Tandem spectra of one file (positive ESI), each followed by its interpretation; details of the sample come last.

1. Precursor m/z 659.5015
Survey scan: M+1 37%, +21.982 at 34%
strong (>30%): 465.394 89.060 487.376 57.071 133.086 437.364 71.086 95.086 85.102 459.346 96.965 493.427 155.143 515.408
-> Best ion formula, uncertain: C39H72KO5+. It comes off at 13.5 min. CE 27.5.
Peak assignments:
- 493.427 C31H57O4+ (C8H15KO lost)
- 465.394 C29H53O4+ (C10H19KO lost)
- 437.364 C27H49O4+
- 155.143 C10H19O+
- 95.086 C7H11+
- 85.102 C6H13+
- 71.086 C5H11+
- 57.071 C4H9+

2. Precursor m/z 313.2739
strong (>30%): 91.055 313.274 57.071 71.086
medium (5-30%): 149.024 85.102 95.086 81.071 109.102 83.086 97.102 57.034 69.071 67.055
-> Ion formula C19H37O3+; adduct and structure open. Possibly formed in the source. It comes off at 13.4 min. CE 27.5.
Peak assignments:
- 313.274 C19H37O3+ (precursor)
- 109.102 C8H13+
- 97.102 C7H13+
- 95.086 C7H11+
- 91.055 C7H7+
- 85.102 C6H13+
- 83.086 C6H11+
- 81.071 C6H9+
- 71.086 C5H11+
- 69.071 C5H9+
- 67.055 C5H7+
- 57.071 C4H9+
- 57.034 C3H5O+

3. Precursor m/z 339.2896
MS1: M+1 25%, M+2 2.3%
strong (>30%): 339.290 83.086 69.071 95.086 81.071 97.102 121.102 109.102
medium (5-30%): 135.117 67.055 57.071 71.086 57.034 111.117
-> Ion formula C21H39O3+; adduct and structure open. Possibly formed in the source. It comes off at 13.5 min. CE 27.5.
Peak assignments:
- 339.290 C21H39O3+ (precursor)
- 111.117 C8H15+
- 109.102 C8H13+
- 97.102 C7H13+
- 95.086 C7H11+
- 83.086 C6H11+
- 81.071 C6H9+
- 71.086 C5H11+
- 69.071 C5H9+
- 67.055 C5H7+
- 57.071 C4H9+
- 57.034 C3H5O+

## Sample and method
Source: Homo sapiens
Mass spectrometer: Thermo Q Exactive Orbitrap
Extract: hexane phase (neutral lipids)
Clinical group: healthy
Material: adipose tissue
Sample: chromatography: Reversed phase; Thermo Accucore C18 (150 x 2.1mm,2.6um); extraction phase: HEX; sample source: Abdominal WAT
Dataset: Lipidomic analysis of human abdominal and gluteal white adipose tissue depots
